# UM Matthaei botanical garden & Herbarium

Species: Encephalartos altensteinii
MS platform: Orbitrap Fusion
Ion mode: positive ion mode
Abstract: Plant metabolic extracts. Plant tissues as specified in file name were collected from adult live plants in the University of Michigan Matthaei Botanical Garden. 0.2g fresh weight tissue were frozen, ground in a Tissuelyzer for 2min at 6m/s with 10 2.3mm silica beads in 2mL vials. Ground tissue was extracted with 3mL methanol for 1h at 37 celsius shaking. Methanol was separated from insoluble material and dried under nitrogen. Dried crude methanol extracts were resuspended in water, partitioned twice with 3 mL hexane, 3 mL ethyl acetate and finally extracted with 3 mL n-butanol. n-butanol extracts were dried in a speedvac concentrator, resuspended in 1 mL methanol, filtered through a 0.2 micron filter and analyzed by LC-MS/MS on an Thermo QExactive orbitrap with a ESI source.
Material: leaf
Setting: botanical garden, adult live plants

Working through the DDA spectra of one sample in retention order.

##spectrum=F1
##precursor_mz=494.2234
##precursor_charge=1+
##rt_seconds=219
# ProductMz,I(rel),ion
57.0343,393,C3H5O+
59.0500,1083,C3H7O+
71.0498,823,C4H7O+
73.0907,341,
77.0603,568,
83.0497,1005,C5H7O+
85.0290,10000,C4H5O2+
85.0653,858,C5H9O+
87.0446,1204,C4H7O2+
91.1170,356,
99.0444,1749,C5H7O2+
101.0601,1070,C5H9O2+
111.0443,1085,C6H7O2+
113.0603,366,
117.0548,839,C5H9O3+
123.0436,403,C7H7O2+
129.0547,1260,C6H9O3+
143.0703,1530,C7H11O3+
155.0702,4187,C8H11O3+
160.0965,473,C7H14NO3+
161.0809,8652,C7H13O4+
167.0709,1072,C9H11O3+
178.1072,738,C7H16NO4+
179.0701,437,C10H11O3+
191.0702,366,C11H11O3+
221.0812,1102,C12H13O4+
247.0963,731,C14H15O4+
281.1027,436,
Annotation: Level 3: related to the [M+NH4]+ ion of Hexopyranoside, 3,4-dimethoxyphenyl 6-O-(6-deoxy-alpha-L-mannopyranosyl)-, COc1ccc(OC2OC(COC3OC(C)C(O)C(O)C3O)C(O)C(O)C2O)cc1OC, with +CH2 (+14.0157 Da). 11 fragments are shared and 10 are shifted. Likely C21H32O12, observed as [M+NH4]+. Treat the relationship as a lead only.

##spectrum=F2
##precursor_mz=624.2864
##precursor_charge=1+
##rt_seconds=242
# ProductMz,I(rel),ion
59.0499,1016,C3H7O+
71.0499,749,C4H7O+
77.0603,901,C3H9O2+
83.0498,1298,C5H7O+
85.0289,10000,C4H5O2+
85.0653,1327,C5H9O+
87.0446,989,C4H7O2+
99.0444,1619,C5H7O2+
101.0603,600,C5H9O2+
105.0702,6543,C8H9+
111.0444,1813,C6H7O2+
117.0547,516,C5H9O3+
127.0392,1036,C6H7O3+
129.0547,1595,C6H9O3+
143.0702,1533,C7H11O3+
145.0496,1500,C6H9O4+
161.0808,9600,C7H13O4+
163.0608,708,C6H11O5+
171.0802,338,
178.1075,367,
189.0906,397,
255.0864,1072,C12H15O6+
273.0970,740,C12H17O7+
323.1330,498,C13H23O9+
336.9846,350,
337.0202,506,C14H9O10+
426.8749,341,
556.5750,354,
Annotation: Likely formula C27H42O15 ([M+NH4]+, ion C27H46NO15+). Class: Organooxygen compounds.

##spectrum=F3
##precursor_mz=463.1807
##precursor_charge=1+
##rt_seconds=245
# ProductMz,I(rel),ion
64.0019,550,
69.0341,1404,C4H5O+
71.0497,4263,C4H7O+
85.0289,8267,C4H5O2+
111.0240,540,
127.0392,721,C6H7O3+
129.0547,4590,C6H9O3+
147.0648,1261,C6H11O4+
151.1565,543,
155.0701,10000,C8H11O3+
167.0704,3245,C9H11O3+
178.9887,616,
179.0698,4199,C10H11O3+
191.0706,1265,C11H11O3+
197.0800,3196,C10H13O4+
221.0802,3201,C12H13O4+
247.0964,729,C14H15O4+
263.0918,957,
265.1068,1007,C14H17O5+
281.1014,1345,C14H17O6+
435.9760,631,
463.1782,2206,C20H31O12+ precursor
Annotation: Likely formula C20H30O12 ([M+H]+, ion C20H31O12+). Class: Organooxygen compounds.
Ranked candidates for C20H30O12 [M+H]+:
0.13 COc1cc(OC)cc(OC2OC(COC3OC(C)C(O)C(O)C3O)C(O)C(O)C2O)c1 (in silico)
0.87 none of these

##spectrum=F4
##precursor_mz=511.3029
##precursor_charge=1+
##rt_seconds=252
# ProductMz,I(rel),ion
86.0969,740,C5H12N+
124.0870,10000,C6H10N3+
169.1084,565,C7H13N4O+
192.1492,382,
202.1224,562,C13H16NO+
237.1714,213,
263.1503,936,C13H19N4O2+
315.2071,576,C19H27N2O2+
332.2343,242,
398.2182,323,
480.2605,391,
483.3078,2144,C26H39N6O3+ (loss of CO)
511.3029,2688,C27H39N6O4+ precursor
Annotation: Likely formula C27H38N6O4 ([M+H]+, ion C27H39N6O4+). Class: Carboxylic acids and derivatives.

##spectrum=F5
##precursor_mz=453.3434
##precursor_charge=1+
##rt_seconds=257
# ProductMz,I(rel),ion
96.0812,213,
114.0916,635,C6H12NO+
209.1647,1151,C12H21N2O+
226.1908,332,C12H24N3O+
227.1754,202,
228.1595,456,C12H22NO3+
322.2487,2351,C18H32N3O2+
339.2755,224,
340.2594,546,C18H34N3O3+
435.3327,7280,C24H43N4O3+ (loss of H2O)
453.3434,10000,C24H45N4O4+ precursor
Annotation: Ion formula C24H45N4O4+; adduct and structure open.

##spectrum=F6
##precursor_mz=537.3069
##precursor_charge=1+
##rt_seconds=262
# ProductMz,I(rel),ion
86.0969,1667,C5H12N+
131.1178,499,C6H15N2O+
134.0964,10000,C9H12N+
179.1178,301,
201.0907,200,
218.1170,470,C13H16NO2+
225.1602,219,
245.1649,234,
263.1390,341,
273.1594,1459,C16H21N2O2+
331.2007,203,
376.2226,250,
404.2176,588,C21H30N3O5+
424.2226,607,C24H30N3O4+
537.3065,383,C30H41N4O5+ precursor
Annotation: Likely formula C30H40N4O5 ([M+H]+, ion C30H41N4O5+).

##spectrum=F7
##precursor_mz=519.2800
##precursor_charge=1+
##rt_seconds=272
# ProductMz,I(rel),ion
57.0343,272,
71.0498,3079,C4H7O+
83.0496,305,C5H7O+
85.0289,5601,C4H5O2+
85.0652,231,C5H9O+
93.0705,205,C7H9+
95.0495,221,C6H7O+
95.0859,334,C7H11+
99.0808,5464,C6H11O+
107.0857,235,C8H11+
109.1013,476,C8H13+
121.1013,291,C9H13+
123.1168,235,C9H15+
129.0547,3423,C6H9O3+
135.1168,1060,C10H15+
137.0960,365,C9H13O+
147.0651,713,C6H11O4+
155.1066,2028,C9H15O2+
165.1635,273,C12H21+
175.1480,347,C13H19+
193.1586,2351,C13H21O+
211.1691,10000,C13H23O2+
Annotation: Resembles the [M+H-H2O]+ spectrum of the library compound (CC1CCC2(O1)C(C)(C)CC(OC1OC(COC3OCC(O)(CO)C3O)C(O)C(O)C1O)CC2(C)O, m/z 505.2643); the precursor differs by +CH2. (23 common, 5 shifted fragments) Ion formula C25H43O11+. Most simply one more CH2 (methylated form or homolog), position undetermined. The link is tentative.

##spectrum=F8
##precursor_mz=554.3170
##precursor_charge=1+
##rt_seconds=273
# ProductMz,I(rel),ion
52.9286,201,
71.0498,1143,C4H7O+
83.0500,324,C5H7O+
85.0289,2489,C4H5O2+
99.0807,2537,C6H11O+
109.1015,319,C8H13+
111.0439,299,C6H7O2+
129.0545,1871,C6H9O3+
135.1168,302,C10H15+
145.0496,238,C6H9O4+
147.0651,1019,C6H11O4+
155.1069,519,C9H15O2+
164.0914,267,C6H14NO4+
175.1484,397,C13H19+
193.1587,2454,C13H21O+
211.1691,10000,C13H23O2+
211.8040,291,
229.1805,328,C13H25O3+
395.9848,235,
507.2388,228,
519.2797,713,C25H43O11+ (loss of H2O + NH3)
Annotation: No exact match. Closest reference: a known compound, CC1CCC2(O1)C(C)(C)CC(OC1OC(COC3OCC(O)(CO)C3O)C(O)C(O)C1O)CC2(C)O ([M+NH4]+ 540.3015), shifted by +14.0157 (+CH2). (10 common, 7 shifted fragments) Ion C25H48NO12+, neutral C25H44O12. Suggests one more CH2 (methylated form or homolog). The formula is firmer than the structure.

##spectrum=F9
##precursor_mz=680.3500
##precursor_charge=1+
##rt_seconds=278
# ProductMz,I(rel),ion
85.0290,2800,C4H5O2+
95.0858,1066,C7H11+
103.0392,1654,C4H7O3+
109.0286,2334,C6H5O2+
121.1012,1694,C9H13+
127.0391,10000,C6H7O3+
135.1180,792,
145.0495,4392,C6H9O4+
163.0606,1240,C6H11O5+
169.0492,653,C8H9O4+
177.1637,9443,C13H21+
187.0602,2898,C8H11O5+
195.1749,839,C13H23O+
205.0703,1429,C8H13O6+
213.1846,787,C13H25O2+
229.0707,573,C10H13O6+
240.2293,571,
253.0697,1147,C12H13O6+
269.1697,682,
271.0818,4014,C12H15O7+
289.0911,1731,C12H17O8+
303.1937,748,
334.0112,627,
367.2433,607,C28H31+
375.0795,584,
397.1152,874,
415.1229,3171,
433.1332,2291,C18H25O12+
Annotation: Likely formula C31H50O15 ([M+NH4]+, ion C31H54NO15+).

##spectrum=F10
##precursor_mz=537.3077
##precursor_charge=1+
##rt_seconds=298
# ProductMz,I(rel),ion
86.0969,1704,C5H12N+
131.1180,493,C6H15N2O+
134.0964,10000,C9H12N+
201.0907,263,
218.1171,452,C13H16NO2+
263.1385,307,
273.1594,1486,C16H21N2O2+
331.2014,308,
376.2243,343,
404.2177,540,C21H30N3O5+
424.2227,552,C24H30N3O4+
519.2964,228,
537.3082,342,C30H41N4O5+ precursor
Annotation: Likely formula C30H40N4O5 ([M+H]+, ion C30H41N4O5+).

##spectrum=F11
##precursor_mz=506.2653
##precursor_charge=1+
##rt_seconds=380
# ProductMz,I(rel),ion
86.0969,7734,C5H12N+
131.0490,10000,C9H7O+
131.1180,1115,C6H15N2O+
148.0761,370,
152.0711,442,C8H10NO2+
201.0916,540,C13H13O2+
214.1239,271,
216.1379,1642,C14H18NO+
218.1181,820,C13H16NO2+
228.1018,334,
229.0872,378,
242.1173,2874,C15H16NO2+
242.1403,234,
244.1345,495,C15H18NO2+
246.1131,331,
263.1398,620,C14H19N2O3+
265.1550,605,C14H21N2O3+
337.1228,417,
337.1634,226,
376.1530,1003,C23H22NO4+
393.1800,1859,C23H25N2O4+
506.2711,794,C29H36N3O5+ precursor
Annotation: Likely formula C29H35N3O5 ([M+H]+, ion C29H36N3O5+).
